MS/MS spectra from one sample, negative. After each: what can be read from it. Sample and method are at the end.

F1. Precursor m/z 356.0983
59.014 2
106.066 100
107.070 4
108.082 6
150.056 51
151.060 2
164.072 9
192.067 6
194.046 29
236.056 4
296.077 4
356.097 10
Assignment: Main product ions: 194.046 C9H8NO4-, 192.067 C10H10NO3-, 164.072 C9H10NO2-, 150.056 C8H8NO2-, 108.082 C7H10N-, 106.066 C7H8N-. Ion C15H18NO9-, likely [M-H]- of C15H19NO9; structure open. (p = 0.98). CE 27.5.

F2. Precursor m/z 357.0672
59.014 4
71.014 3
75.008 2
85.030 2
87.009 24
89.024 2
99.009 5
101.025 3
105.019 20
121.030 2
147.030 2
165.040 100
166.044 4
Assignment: Peaks explained: 165.040 C5H9O6-, 87.009 C3H3O3-. Level 4: C11H17O13-. CE 27.5.

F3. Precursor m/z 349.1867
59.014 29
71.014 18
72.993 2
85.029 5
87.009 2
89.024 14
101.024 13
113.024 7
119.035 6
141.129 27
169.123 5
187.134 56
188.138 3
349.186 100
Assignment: The ion is C16H29O8-. Likely class: Fatty Acyls. (p = 1.00). CE 27.5.

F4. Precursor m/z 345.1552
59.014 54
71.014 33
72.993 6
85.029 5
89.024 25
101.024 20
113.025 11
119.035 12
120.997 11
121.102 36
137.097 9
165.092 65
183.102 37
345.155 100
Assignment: Main product ions: 183.102 C10H15O3-, 165.092 C10H13O2-, 59.014 C2H3O2-. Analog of Hydroxytyrosol 1-O-glucoside (OCC1OC(OCCc2ccc(O)c(O)c2)C(O)C(O)C1O); mass difference +30.0470, +C2H6. 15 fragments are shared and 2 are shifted. Formula C16H26O8, [M-H]-. The formula is firmer than the structure. CE 27.5.

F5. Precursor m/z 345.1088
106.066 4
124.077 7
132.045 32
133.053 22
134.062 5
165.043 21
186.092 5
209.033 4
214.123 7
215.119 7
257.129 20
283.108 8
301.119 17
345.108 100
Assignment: Fragment formulas: 257.129 C15H17N2O2-, 132.045 C8H6NO-. Ion C17H17N2O6-, likely [M-H]- of C17H18N2O6; structure open. (p = 0.98). CE 27.5.

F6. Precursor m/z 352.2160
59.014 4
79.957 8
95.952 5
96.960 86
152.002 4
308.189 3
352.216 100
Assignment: Peaks explained: 152.002 C3H6NO4S-, 96.960 HO4S-, 59.014 C2H3O2-. Ion C16H34NO5S-, likely [M-H]- of C16H35NO5S; structure open. Likely class: Organic sulfuric acids and derivatives. (p = 0.97). CE 27.5.
Chance of each structure for C16H35NO5S [M-H]-: CCCCCCCCCCCCN(CCO)CCOS(=O)(=O)O (in silico): 20%; something else: 80%

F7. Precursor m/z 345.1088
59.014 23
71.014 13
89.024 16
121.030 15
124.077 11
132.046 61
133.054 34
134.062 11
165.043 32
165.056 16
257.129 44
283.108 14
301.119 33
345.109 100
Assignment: Assigned ions: 301.119 C16H17N2O4-, 257.129 C15H17N2O2-, 132.046 C8H6NO-, 59.014 C2H3O2-. Ion C17H17N2O6-, likely [M-H]- of C17H18N2O6; structure open. (p = 0.95). CE 27.5.

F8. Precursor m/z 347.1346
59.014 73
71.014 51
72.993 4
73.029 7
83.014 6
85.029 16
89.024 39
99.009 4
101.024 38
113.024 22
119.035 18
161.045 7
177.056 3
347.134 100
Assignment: Assigned ions: 71.014 C3H3O2-, 59.014 C2H3O2-. The ion is C15H23O9-. (p = 0.99). CE 27.5.

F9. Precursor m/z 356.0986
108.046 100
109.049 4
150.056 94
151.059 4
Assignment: Assigned ions: 150.056 C8H8NO2-, 108.046 C6H6NO-. Ion C15H18NO9-, likely [M-H]- of C15H19NO9; structure open. (p = 0.99). CE 27.5.

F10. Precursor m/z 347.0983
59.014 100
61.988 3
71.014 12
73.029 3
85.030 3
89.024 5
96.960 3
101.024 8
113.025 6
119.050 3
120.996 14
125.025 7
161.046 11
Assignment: Main product ions: 161.046 C6H9O5-, 125.025 C6H5O3-, 113.025 C5H5O3-, 101.024 C4H5O3-, 71.014 C3H3O2-, 59.014 C2H3O2-. The ion is C14H19O10-. Likely class: Organooxygen compounds. (p = 0.99). CE 27.5.
Chance of each structure: Glucosylisomaltol, CC(=O)c1occc1OC1OC(CO)C(O)C(O)C1O as [M+CH3COO]-: 19%; CC(=O)OCC1OC(O)C(OC(C)=O)C(OC(C)=O)C1OC(C)=O as [M-H]-: 8%; Cc1occc(=O)c1OC1OC(CO)C(O)C(O)C1O as [M+CH3COO]-: 7%; CC(=O)OCC1OC(OC(C)=O)C(O)C(OC(C)=O)C1OC(C)=O as [M-H]-: 5%; CC(=O)OCC1OC(OC(C)=O)C(OC(C)=O)C(O)C1OC(C)=O as [M-H]-: 4%; something else: 57%

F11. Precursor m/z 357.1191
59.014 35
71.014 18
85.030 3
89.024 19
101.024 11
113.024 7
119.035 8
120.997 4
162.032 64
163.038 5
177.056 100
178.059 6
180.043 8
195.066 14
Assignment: Fragment formulas: 177.056 C10H9O3-, 89.024 C3H5O3-, 71.014 C3H3O2-, 59.014 C2H3O2-. Ion C16H21O9-, likely [M-H]- of C16H22O9; structure open. (p = 0.99). CE 27.5.

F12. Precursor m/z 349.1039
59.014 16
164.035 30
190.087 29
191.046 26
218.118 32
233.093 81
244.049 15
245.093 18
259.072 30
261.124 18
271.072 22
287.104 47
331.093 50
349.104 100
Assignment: Peaks explained: 331.093 C16H15N2O6-, 287.104 C15H15N2O4-, 233.093 C12H13N2O3-. Ion C16H17N2O7-, likely [M-H]- of C16H18N2O7; structure open. (p = 0.99). CE 27.5.

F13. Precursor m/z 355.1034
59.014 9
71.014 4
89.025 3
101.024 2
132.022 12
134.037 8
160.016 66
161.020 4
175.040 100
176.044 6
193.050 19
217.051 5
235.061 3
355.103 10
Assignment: Peaks explained: 193.050 C10H9O4-, 175.040 C10H7O3-. Ion C16H19O9-, likely [M-H]- of C16H20O9; structure open. Likely class: Cinnamic acids and derivatives. (p = 1.00). CE 27.5.
Chance of each structure for C16H20O9 [M-H]-: COc1cc(C=CC(=O)OC2C(O)OC(CO)C(O)C2O)ccc1O: 47%; HY-N2723, COc1cc(C=CC(=O)OCC2OC(O)C(O)C(O)C2O)ccc1O: 4%; Feruloyl Hexoside, COc1cc(C=CC(=O)OC2OC(CO)C(O)C(O)C2O)ccc1O: 4%; something else: 45%

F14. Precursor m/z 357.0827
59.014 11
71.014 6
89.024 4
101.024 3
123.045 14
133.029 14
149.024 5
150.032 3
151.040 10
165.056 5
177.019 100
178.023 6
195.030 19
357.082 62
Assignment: Main product ions: 195.030 C9H7O5-, 177.019 C9H5O4-, 123.045 C7H7O2-. Ion C15H17O10-, likely [M-H]- of C15H18O10; structure open. (p = 0.98). CE 27.5.

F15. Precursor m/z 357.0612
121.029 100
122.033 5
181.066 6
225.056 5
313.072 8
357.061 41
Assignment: Fragments: 313.072 C17H13O6-, 225.056 C14H9O3-, 181.066 C13H9O-, 121.029 C7H5O2-. Ion C18H13O8-, likely [M-H]- of C18H14O8; structure open. (p = 0.98). CE 27.5.
Chance of each structure for C18H14O8 [M-H]-: 4-[2-(4-carboxybenzoyl)oxyethoxycarbonyl]benzoic acid, O=C(O)c1ccc(C(=O)OCCOC(=O)c2ccc(C(=O)O)cc2)cc1: 30%; 3-[2-(3-carboxybenzoyl)oxyethoxycarbonyl]benzoic acid, O=C(O)c1cccc(C(=O)OCCOC(=O)c2cccc(C(=O)O)c2)c1: 5%; something else: 65%

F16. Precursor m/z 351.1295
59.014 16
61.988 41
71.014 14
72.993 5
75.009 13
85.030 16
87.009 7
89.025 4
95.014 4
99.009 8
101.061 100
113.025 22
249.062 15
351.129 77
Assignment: Fragment formulas: 113.025 C5H5O3-, 101.061 C5H9O2-, 85.030 C4H5O2-. The ion is C14H23O10-. (p = 1.00). CE 27.5.

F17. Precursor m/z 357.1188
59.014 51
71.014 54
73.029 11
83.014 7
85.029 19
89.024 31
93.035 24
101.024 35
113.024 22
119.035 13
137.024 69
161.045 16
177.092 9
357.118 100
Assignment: Fragment formulas: 137.024 C7H5O3-, 101.024 C4H5O3-, 71.014 C3H3O2-, 59.014 C2H3O2-. Ion C16H21O9-, likely [M-H]- of C16H22O9; structure open. (p = 0.99). CE 27.5.

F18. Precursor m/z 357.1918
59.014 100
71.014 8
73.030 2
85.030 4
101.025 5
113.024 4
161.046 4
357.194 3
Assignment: Main product ions: 101.025 C4H5O3-, 71.014 C3H3O2-, 59.014 C2H3O2-. Ion C18H29O7-, likely [M-H]- of C18H30O7; structure open. (p = 0.97). CE 27.5.

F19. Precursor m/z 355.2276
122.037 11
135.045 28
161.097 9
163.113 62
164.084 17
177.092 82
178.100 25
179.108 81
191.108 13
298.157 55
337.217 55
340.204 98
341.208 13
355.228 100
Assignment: Ion C23H31O3-, likely [M-H]- of C23H32O3; structure open. (p = 0.99). CE 27.5.

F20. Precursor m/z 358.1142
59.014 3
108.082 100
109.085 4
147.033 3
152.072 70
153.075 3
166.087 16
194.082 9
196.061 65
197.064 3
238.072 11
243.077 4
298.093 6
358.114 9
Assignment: Fragments: 152.072 C8H10NO2-, 108.082 C7H10N-. Ion C15H20NO9-, likely [M-H]- of C15H21NO9; structure open. (p = 0.98). CE 27.5.

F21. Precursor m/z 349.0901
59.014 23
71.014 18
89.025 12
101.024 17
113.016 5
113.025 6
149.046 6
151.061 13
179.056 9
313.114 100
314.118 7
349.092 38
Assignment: Fragment formulas: 313.114 C11H21O10-, 101.024 C4H5O3-, 71.014 C3H3O2-, 59.014 C2H3O2-. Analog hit: maltitol | OCC(O)C(O)C(OC1OC(CO)C(O)C(O)C1O)C(O)CO | [M+Cl]- | delta -30.0106 | -CH2O. (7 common, 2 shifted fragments) Ion C11H22ClO10-, neutral C11H22O10. The link is tentative. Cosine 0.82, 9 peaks. CE 27.5.

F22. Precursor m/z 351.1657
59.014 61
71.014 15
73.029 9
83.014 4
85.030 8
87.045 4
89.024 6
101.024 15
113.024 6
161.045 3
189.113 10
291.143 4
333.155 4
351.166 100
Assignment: Fragment formulas: 101.024 C4H5O3-, 71.014 C3H3O2-, 59.014 C2H3O2-. The ion is C15H27O9-. (p = 1.00). CE 27.5.

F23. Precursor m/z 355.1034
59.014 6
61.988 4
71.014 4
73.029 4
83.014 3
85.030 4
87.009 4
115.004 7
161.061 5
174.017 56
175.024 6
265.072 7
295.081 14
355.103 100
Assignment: Peaks explained: 265.072 C13H13O6-, 115.004 C4H3O4-. The ion is C16H19O9-. (p = 0.96). CE 27.5.

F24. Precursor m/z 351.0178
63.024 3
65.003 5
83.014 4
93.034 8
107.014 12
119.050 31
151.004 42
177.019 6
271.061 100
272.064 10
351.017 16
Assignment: Fragments: 271.061 C15H11O5-, 177.019 C9H5O4-, 119.050 C8H7O-, 93.034 C6H5O-, 65.003 C4HO-. Ion C15H11O8S-, likely [M-H]- of C15H12O8S; structure open. Likely class: Flavonoids. (p = 1.00). CE 27.5.

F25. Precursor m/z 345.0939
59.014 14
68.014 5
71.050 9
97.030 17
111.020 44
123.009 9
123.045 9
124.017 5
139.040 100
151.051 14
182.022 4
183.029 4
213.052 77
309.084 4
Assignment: Peaks explained: 213.052 C8H9N2O5-, 139.040 C7H7O3-, 111.020 C4H3N2O2-. Formula only (level 4): C13H18N2O9, [M-H]-. CE 27.5.

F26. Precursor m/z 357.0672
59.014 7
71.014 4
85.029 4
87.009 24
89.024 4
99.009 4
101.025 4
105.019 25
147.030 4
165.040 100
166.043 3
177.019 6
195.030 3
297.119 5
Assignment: Assigned ions: 165.040 C5H9O6-, 105.019 C3H5O4-. The ion is best explained as C11H17O13-. CE 27.5.

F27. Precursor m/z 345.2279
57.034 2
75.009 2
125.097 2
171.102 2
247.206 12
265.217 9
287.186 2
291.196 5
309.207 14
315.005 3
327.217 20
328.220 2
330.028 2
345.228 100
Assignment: Peaks explained: 327.217 C18H31O5-, 309.207 C18H29O4-, 247.206 C17H27O-. Ion C18H33O6-, likely [M-H]- of C18H34O6; structure open. Likely class: Fatty Acyls. (p = 0.97). CE 27.5.
Chance of each structure for C18H34O6 [M-H]-: Phloionic acid, O=C(O)CCCCCCCC(O)C(O)CCCCCCCC(=O)O: 30%; O=C(O)CCCCCCCCC(O)C(O)CCCCCCC(=O)O (in silico): 3%; something else: 67%

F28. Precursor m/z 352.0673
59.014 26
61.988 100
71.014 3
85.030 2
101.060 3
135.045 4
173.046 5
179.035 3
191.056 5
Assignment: Assigned ions: 173.046 C7H9O5-, 59.014 C2H3O2-. Formula only (level 4): ion C15H14NO9-; adduct uncertain. CE 27.5.

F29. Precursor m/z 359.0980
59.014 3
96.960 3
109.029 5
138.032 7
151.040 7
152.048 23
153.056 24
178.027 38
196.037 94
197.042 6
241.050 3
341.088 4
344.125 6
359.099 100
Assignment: Ion C15H19O10-, likely [M-H]- of C15H20O10; structure open. Likely class: Organooxygen compounds. (p = 0.99). CE 27.5.

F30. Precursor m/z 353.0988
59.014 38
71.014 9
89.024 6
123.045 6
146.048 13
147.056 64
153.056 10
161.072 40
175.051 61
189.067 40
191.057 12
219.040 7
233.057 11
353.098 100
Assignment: Peaks explained: 175.051 C9H7N2O2-, 147.056 C8H7N2O-. Ion C15H17N2O8-, likely [M-H]- of C15H18N2O8; structure open. (p = 0.94). CE 27.5.

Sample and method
Species named by the depositors: Camellia sinensis
Instrument: Q Exactive
Project: Reference metabolome of Camellia sinensis, several tissues, redundant spectra removed
